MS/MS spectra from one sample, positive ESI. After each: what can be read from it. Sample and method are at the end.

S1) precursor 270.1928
    mz:183.149 int:3 C10H19N2O+ (C2H5N3O lost)
    mz:210.160 int:2 C11H20N3O+ (CH4N2O lost)
    mz:211.144 int:41 C11H19N2O2+ (CH5N3 lost)
    mz:212.148 int:3
    mz:253.166 int:14 C12H21N4O2+ (NH3 lost)
    mz:270.192 int:100 C12H24N5O2+ (precursor)
What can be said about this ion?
Likely formula C12H23N5O2 ([M+H]+, ion C12H24N5O2+). Class: Carboxylic acids and derivatives. Retention 39 s.
Structure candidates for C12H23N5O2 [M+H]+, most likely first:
cyclo(L-Leu-Arg), CC(C)CC1NC(=O)C(CCCNC(=N)N)NC1=O (43%)
CCC(C)C1NC(=O)C(CCCNC(=N)N)NC1=O (in silico) (4%)
other (53%)

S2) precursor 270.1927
    mz:183.149 int:3 C10H19N2O+ (C2H5N3O lost)
    mz:210.160 int:2 C11H20N3O+ (CH4N2O lost)
    mz:211.144 int:43 C11H19N2O2+ (CH5N3 lost)
    mz:212.148 int:2
    mz:253.166 int:14 C12H21N4O2+ (NH3 lost)
    mz:270.192 int:100 C12H24N5O2+ (precursor)
Identity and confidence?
Likely formula C12H23N5O2 ([M+H]+, ion C12H24N5O2+). Class: Carboxylic acids and derivatives. Retention 50 s.
Structure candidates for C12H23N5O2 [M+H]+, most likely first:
cyclo(L-Leu-Arg), CC(C)CC1NC(=O)C(CCCNC(=N)N)NC1=O (43%)
CCC(C)C1NC(=O)C(CCCNC(=N)N)NC1=O (in silico) (4%)
other (53%)

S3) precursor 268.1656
    mz:209.128 int:100 C11H17N2O2+ (C2H5NO lost)
    mz:210.132 int:6
    mz:226.155 int:56 C11H20N3O2+ (C2H2O lost)
    mz:268.165 int:100 C13H22N3O3+ (precursor)
What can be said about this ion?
Likely formula C13H21N3O3 ([M+H]+, ion C13H22N3O3+). Class: Carboxylic acids and derivatives. Retention 70 s.
Structure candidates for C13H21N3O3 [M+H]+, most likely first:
CC(=O)NCCCCC1NC(=O)C2CCCN2C1=O (in silico) (21%)
other (79%)

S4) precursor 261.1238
    mz:107.049 int:7 C7H7O+
    mz:136.076 int:46 C8H10NO+
    mz:147.044 int:4 C9H7O2+
    mz:155.081 int:9 C7H11N2O2+
    mz:233.128 int:12 C13H17N2O2+ (CO lost)
    mz:261.123 int:100 C14H17N2O3+ (precursor)
What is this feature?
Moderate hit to cyclo(tyrosyl-prolyl), c1cc(CC2NC(=O)C3CCCN3C2=O)ccc1O; C14H16N2O3 as [M+H]+. The formula is firmer than the structure. Compound class: Organic acids and derivatives / Carboxylic acids and derivatives. Retention 87 s.

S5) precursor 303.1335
    mz:195.092 int:17 C13H11N2+
    mz:285.123 int:100 C16H17N2O3+ (H2O lost)
    mz:286.127 int:10
    mz:303.134 int:61 C16H19N2O4+ (precursor)
Identity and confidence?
Composition C16H19N2O4+; not identified further. Retention 108 s.
Structure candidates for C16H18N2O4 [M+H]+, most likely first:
Aspergillspin B, OCC(O)C(O)CC(O)c1nccc2c1[nH]c1ccccc12 (39%)
other (61%)

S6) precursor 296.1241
    mz:104.071 int:6 C4H10NO2+
    mz:110.024 int:20 C5H4NO2+
    mz:112.076 int:3 C6H10NO+
    mz:130.050 int:3 C5H8NO3+
    mz:130.086 int:16 C6H12NO2+
    mz:149.071 int:2 C8H9N2O+
    mz:152.071 int:4 C8H10NO2+
    mz:165.066 int:16 C8H9N2O2+
    mz:167.082 int:9 C8H11N2O2+
    mz:169.097 int:1 C8H13N2O2+
    mz:187.108 int:10 C8H15N2O3+
    mz:193.061 int:23 C9H9N2O3+
    mz:194.064 int:1
    mz:278.114 int:3 C13H16N3O4+ (H2O lost)
    mz:296.124 int:100 C13H18N3O5+ (precursor)
Best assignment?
Composition C13H18N3O5+; not identified further. Retention 113 s.

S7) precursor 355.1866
    mz:129.102 int:5 C6H13N2O+
    mz:146.060 int:12 C9H8NO+
    mz:167.082 int:7 C8H11N2O2+
    mz:188.070 int:5 C11H10NO2+
    mz:194.118 int:11 C11H16NO2+
    mz:211.144 int:96 C11H19N2O2+
    mz:212.128 int:12 C11H18NO3+
    mz:212.148 int:6
    mz:223.144 int:5 C12H19N2O2+
    mz:264.102 int:7
    mz:291.113 int:4
    mz:307.165 int:13 C16H23N2O4+ (CH4O2 lost)
    mz:308.140 int:4
    mz:309.181 int:61 C16H25N2O4+ (CH2O2 lost)
    mz:310.184 int:6
    mz:319.165 int:100 C17H23N2O4+ (2 H2O lost)
    mz:320.169 int:11
    mz:337.118 int:42
    mz:337.176 int:30 C17H25N2O5+ (H2O lost)
    mz:338.122 int:5
    mz:355.186 int:58 C17H27N2O6+ (precursor)
Annotation?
Likely formula C17H26N2O6 ([M+H]+, ion C17H27N2O6+). Retention 136 s.
Structure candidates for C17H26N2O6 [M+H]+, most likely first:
CC(C)CC1C(=O)N2CCCC2C2(O)OC(C(=O)O)(C(C)C)C(=O)N12 (27%)
other (73%)

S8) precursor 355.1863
    mz:130.065 int:12 C9H8N+
    mz:139.087 int:6 C7H11N2O+
    mz:150.055 int:21 C8H8NO2+
    mz:152.071 int:18 C8H10NO2+
    mz:163.087 int:6 C9H11N2O+
    mz:167.081 int:12 C8H11N2O2+
    mz:194.117 int:14 C11H16NO2+
    mz:211.144 int:100 C11H19N2O2+
    mz:212.128 int:10 C11H18NO3+
    mz:223.144 int:7 C12H19N2O2+
    mz:225.087 int:24 C10H13N2O4+
    mz:233.092 int:7
    mz:267.113 int:6 C16H15N2O2+ (CH12O4 lost)
    mz:275.102 int:7 C14H15N2O4+ (C3H12O2 lost)
    mz:275.118 int:13
    mz:276.121 int:7
    mz:281.128 int:26
    mz:282.132 int:16 C14H20NO5+ (C3H7NO lost)
    mz:292.145 int:11
    mz:293.128 int:11
    mz:307.165 int:15 C16H23N2O4+ (CH4O2 lost)
    mz:309.181 int:73 C16H25N2O4+ (CH2O2 lost)
    mz:310.156 int:10
    mz:310.184 int:8
    mz:319.165 int:98 C17H23N2O4+ (2 H2O lost)
    mz:320.169 int:11
    mz:337.176 int:24 C17H25N2O5+ (H2O lost)
    mz:355.186 int:54 C17H27N2O6+ (precursor)
Identity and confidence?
Likely formula C17H26N2O6 ([M+H]+, ion C17H27N2O6+). Retention 141 s.
Structure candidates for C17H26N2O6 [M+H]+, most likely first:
CC(C)CC1C(=O)N2CCCC2C2(O)OC(C(=O)O)(C(C)C)C(=O)N12 (43%)
CC(C)(CO)C(O)C(=O)NCCC(=O)NCCc1ccc(O)c(O)c1 (3%)
other (54%)

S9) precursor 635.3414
    mz:183.149 int:6 C10H19N2O+
    mz:199.108 int:5 C9H15N2O3+
    mz:211.144 int:8 C11H19N2O2+
    mz:217.118 int:25 C9H17N2O4+
    mz:296.160 int:13 C14H22N3O4+
    mz:314.171 int:100 C14H24N3O5+
    mz:315.174 int:7
    mz:360.139 int:4 C14H22N3O8+
    mz:391.234 int:4
    mz:419.228 int:5
    mz:427.255 int:4 C20H35N4O6+
What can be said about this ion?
Likely formula C30H46N6O9 ([M+H]+, ion C30H47N6O9+). Class: Polypeptides. Retention 161 s.
Structure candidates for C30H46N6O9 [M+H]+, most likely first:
CC(C)CC(NC(=O)C1CCCN1C(=O)C1CCC(=O)N1)C(=O)N1CCCC1C(=O)N1CCCC1C(=O)NC(C(=O)O)C(C)O (in silico) (13%)
CCC(C)C(NC(=O)C1CCCN1C(=O)C1CCC(=O)N1)C(=O)N1CCCC1C(=O)N1CCCC1C(=O)NC(C(=O)O)C(C)O (in silico) (3%)
other (84%)

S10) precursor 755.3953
    mz:167.081 int:4 C8H11N2O2+
    mz:184.108 int:8 C8H14N3O2+
    mz:212.103 int:69 C9H14N3O3+
    mz:229.155 int:100 C11H21N2O3+
    mz:230.158 int:6
    mz:343.198 int:5
    mz:440.250 int:32
    mz:441.254 int:4
Identity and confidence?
Likely formula C33H54N8O12 ([M+H]+, ion C33H55N8O12+). Retention 174 s.

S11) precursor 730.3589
    mz:110.071 int:4 C5H8N3+
    mz:129.102 int:28 C6H13N2O+
    mz:130.086 int:4 C6H12NO2+
    mz:147.113 int:11 C6H15N2O2+
    mz:217.134 int:24 C13H17N2O+
    mz:226.155 int:30 C11H20N3O2+
    mz:229.154 int:6 C11H21N2O3+
    mz:244.166 int:100 C11H22N3O3+
    mz:245.128 int:6 C14H17N2O2+
    mz:245.169 int:7
    mz:340.132 int:19
    mz:391.235 int:5
    mz:459.205 int:6
    mz:488.287 int:19
    mz:512.210 int:5
    mz:730.359 int:75 C35H52N7O8S+ (precursor)
Annotation?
Likely formula C35H51N7O8S ([M+H]+, ion C35H52N7O8S+). Retention 188 s.
Structure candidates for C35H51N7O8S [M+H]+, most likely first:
CSCCC(NC(=O)C1CCC(=O)N1)C(=O)N1CCCC1C(=O)NC(Cc1ccccc1)C(=O)N1CCCC1C(=O)NC(CCCCN)C(=O)O (in silico) (23%)
other (77%)

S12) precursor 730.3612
    mz:129.102 int:26 C6H13N2O+
    mz:147.113 int:10 C6H15N2O2+
    mz:217.134 int:27 C13H17N2O+
    mz:226.155 int:28 C11H20N3O2+
    mz:244.166 int:100 C11H22N3O3+
    mz:245.129 int:5 C14H17N2O2+
    mz:245.169 int:6
    mz:256.144 int:5
    mz:263.139 int:4 C14H19N2O3+
    mz:284.139 int:9
    mz:285.142 int:4 C17H21N2S+
    mz:340.133 int:18
    mz:391.234 int:5
    mz:459.207 int:8
    mz:487.202 int:5 C24H31N4O5S+
    mz:488.285 int:17
    mz:512.209 int:12
    mz:533.234 int:8
    mz:687.805 int:5
    mz:730.359 int:72 C35H52N7O8S+ (precursor)
What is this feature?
Likely formula C35H51N7O8S ([M+H]+, ion C35H52N7O8S+). Retention 189 s.
Structure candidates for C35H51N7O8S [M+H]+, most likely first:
CSCCC(NC(=O)C1CCC(=O)N1)C(=O)N1CCCC1C(=O)NC(Cc1ccccc1)C(=O)N1CCCC1C(=O)NC(CCCCN)C(=O)O (in silico) (23%)
other (77%)

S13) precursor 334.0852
    mz:114.001 int:6 C4H4NOS+
    mz:118.065 int:5 C8H8N+
    mz:130.065 int:11 C9H8N+
    mz:143.027 int:9 C5H7N2OS+
    mz:146.060 int:11 C9H8NO+
    mz:159.092 int:5 C10H11N2+
    mz:161.038 int:5
    mz:170.060 int:9
    mz:171.022 int:41
    mz:189.033 int:100
    mz:199.017 int:7 C7H7N2O3S+
    mz:217.028 int:22 C7H9N2O4S+
    mz:231.059 int:5 C12H11N2OS+
    mz:306.091 int:33 C14H16N3O3S+ (CO lost)
    mz:334.086 int:6 C15H16N3O4S+ (precursor)
Which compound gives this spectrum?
Likely formula C15H15N3O4S ([M+H]+, ion C15H16N3O4S+). Class: Carboxylic acids and derivatives. Retention 192 s.
Structure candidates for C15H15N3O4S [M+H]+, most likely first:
O=C(O)CNC(=O)C1CSC(c2c[nH]c3ccccc23)C(=O)N1 (in silico) (15%)
O=CN1C(C(=O)NCC(=O)O)CSC1c1c[nH]c2ccccc12 (in silico) (3%)
other (82%)

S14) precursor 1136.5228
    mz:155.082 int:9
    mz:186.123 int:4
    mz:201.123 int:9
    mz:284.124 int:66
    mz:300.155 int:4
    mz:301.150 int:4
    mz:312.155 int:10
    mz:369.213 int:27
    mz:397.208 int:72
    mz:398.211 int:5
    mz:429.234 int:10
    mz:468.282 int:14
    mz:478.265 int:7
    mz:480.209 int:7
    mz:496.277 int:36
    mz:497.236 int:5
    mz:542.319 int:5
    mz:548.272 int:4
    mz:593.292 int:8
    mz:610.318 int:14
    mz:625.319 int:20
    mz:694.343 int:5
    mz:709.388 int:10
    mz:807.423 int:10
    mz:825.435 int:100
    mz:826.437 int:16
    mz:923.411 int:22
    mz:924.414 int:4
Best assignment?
Unassigned. Retention 198 s.

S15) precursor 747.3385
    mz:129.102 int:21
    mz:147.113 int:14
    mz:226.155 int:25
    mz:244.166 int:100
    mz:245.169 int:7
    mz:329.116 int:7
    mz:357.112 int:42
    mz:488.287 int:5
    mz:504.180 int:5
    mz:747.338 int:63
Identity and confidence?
Not annotated. Retention 208 s.

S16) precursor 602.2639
    mz:116.071 int:24 C5H10NO2+
    mz:217.134 int:100 C13H17N2O+
    mz:218.137 int:9
    mz:245.128 int:50 C14H17N2O2+
    mz:246.132 int:4
    mz:257.095 int:5
    mz:263.139 int:9 C14H19N2O3+
    mz:340.132 int:36 C15H22N3O4S+
    mz:341.136 int:4
    mz:360.191 int:11
Annotation?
Likely formula C29H39N5O7S ([M+H]+, ion C29H40N5O7S+). Retention 227 s.
Structure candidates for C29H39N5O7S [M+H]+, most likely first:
CSCCC(NC(=O)C1CCC(=O)N1)C(=O)N1CCCC1C(=O)NC(Cc1ccccc1)C(=O)N1CCCC1C(=O)O (in silico) (22%)
other (78%)

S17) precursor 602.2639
    mz:116.071 int:24 C5H10NO2+
    mz:217.134 int:100 C13H17N2O+
    mz:218.137 int:7
    mz:245.128 int:49 C14H17N2O2+
    mz:257.095 int:4
    mz:263.139 int:9 C14H19N2O3+
    mz:340.133 int:41 C15H22N3O4S+
    mz:341.136 int:5
    mz:360.192 int:10
    mz:459.207 int:4 C23H31N4O4S+
What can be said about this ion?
Likely formula C29H39N5O7S ([M+H]+, ion C29H40N5O7S+). Retention 232 s.
Structure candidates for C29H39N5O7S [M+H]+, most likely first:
CSCCC(NC(=O)C1CCC(=O)N1)C(=O)N1CCCC1C(=O)NC(Cc1ccccc1)C(=O)N1CCCC1C(=O)O (in silico) (22%)
other (78%)

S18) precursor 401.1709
    mz:144.044 int:2 C9H6NO+
    mz:251.118 int:2 C16H15N2O+
    mz:267.113 int:23 C16H15N2O2+
    mz:268.117 int:2
    mz:309.123 int:1 C18H17N2O3+ (C3H8O3 lost)
    mz:365.149 int:1 C21H21N2O4+ (2 H2O lost)
    mz:383.160 int:15 C21H23N2O5+ (H2O lost)
    mz:384.164 int:2
    mz:401.171 int:100 C21H25N2O6+ (precursor)
Best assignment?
Tentative composition C21H25N2O6+. Retention 245 s.

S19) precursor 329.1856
    mz:157.076 int:40 C10H9N2+
    mz:159.092 int:100 C10H11N2+
    mz:160.095 int:7
    mz:185.071 int:31 C11H9N2O+
    mz:285.196 int:21 C18H25N2O+ (CO2 lost)
    mz:311.175 int:5 C19H23N2O2+ (H2O lost)
Best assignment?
Likely formula C19H24N2O3 ([M+H]+, ion C19H25N2O3+). Retention 351 s.

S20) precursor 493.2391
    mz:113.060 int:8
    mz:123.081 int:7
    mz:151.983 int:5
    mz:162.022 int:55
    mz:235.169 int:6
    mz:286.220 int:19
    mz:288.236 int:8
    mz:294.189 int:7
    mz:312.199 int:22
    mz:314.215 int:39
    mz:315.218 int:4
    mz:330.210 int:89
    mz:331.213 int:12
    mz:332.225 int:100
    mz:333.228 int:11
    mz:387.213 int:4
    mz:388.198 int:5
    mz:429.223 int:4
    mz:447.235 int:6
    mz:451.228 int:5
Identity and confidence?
Unknown. Retention 431 s.

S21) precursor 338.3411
    mz:100.076 int:11
    mz:107.086 int:15
    mz:109.101 int:47 C8H13+
    mz:111.080 int:11
    mz:111.117 int:34 C8H15+
    mz:114.091 int:24 C6H12NO+
    mz:121.101 int:31 C9H13+
    mz:123.042 int:14
    mz:123.080 int:13
    mz:123.117 int:25 C9H15+
    mz:125.096 int:17
    mz:125.132 int:17 C9H17+
    mz:128.107 int:18 C7H14NO+
    mz:135.117 int:42 C10H15+
    mz:137.057 int:12
    mz:137.132 int:13 C10H17+
    mz:139.112 int:17 C9H15O+
    mz:149.132 int:27 C11H17+
    mz:163.148 int:23 C12H19+
    mz:177.164 int:20 C13H21+
    mz:191.179 int:11
    mz:209.078 int:44
    mz:223.094 int:14
    mz:279.121 int:11
    mz:297.130 int:13
    mz:303.304 int:69 C22H39+ (H2O + NH3 lost)
    mz:321.315 int:73 C22H41O+ (NH3 lost)
    mz:338.342 int:100 C22H44NO+ (precursor)
What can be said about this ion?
Level 3: C22H43NO | [M+H]+ | FA 22:1 amide or isomer. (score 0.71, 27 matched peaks). Retention 504 s.

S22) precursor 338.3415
    mz:100.076 int:15
    mz:107.086 int:12
    mz:109.101 int:31 C8H13+
    mz:111.080 int:14
    mz:111.117 int:32 C8H15+
    mz:114.091 int:21 C6H12NO+
    mz:121.101 int:30 C9H13+
    mz:123.042 int:10
    mz:123.117 int:16 C9H15+
    mz:125.096 int:12
    mz:125.132 int:11 C9H17+
    mz:128.107 int:16 C7H14NO+
    mz:135.117 int:33 C10H15+
    mz:137.132 int:9 C10H17+
    mz:139.112 int:10 C9H15O+
    mz:142.123 int:10 C8H16NO+
    mz:149.133 int:31 C11H17+
    mz:153.127 int:8 C10H17O+
    mz:156.138 int:8 C9H18NO+
    mz:163.148 int:22 C12H19+
    mz:170.154 int:8 C10H20NO+
    mz:177.164 int:7 C13H21+
    mz:191.179 int:8
    mz:209.078 int:18
    mz:297.131 int:7
    mz:303.305 int:59 C22H39+ (H2O + NH3 lost)
    mz:321.315 int:57 C22H41O+ (NH3 lost)
    mz:338.342 int:100 C22H44NO+ (precursor)
Which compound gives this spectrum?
Tentative: FA 22:1 amide (C22H43NO, [M+H]+). (fatty acid amide). Retention 509 s.

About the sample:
Species: Streptomyces sp.
MS platform: Q Exactive
Preparation in this study: Strains grown 14 days at 28 C on solid ISP-2 in 96-deep-well plates, extracted with methanol by sonication, dried, redissolved in 50% methanol. Kinetex C18 UHPLC, Q Exactive, positive mode DDA.
Time: 14 days
Extract: methanol
Method: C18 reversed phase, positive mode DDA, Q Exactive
Material: culture extract
Medium: ISP-2 agar
Dataset: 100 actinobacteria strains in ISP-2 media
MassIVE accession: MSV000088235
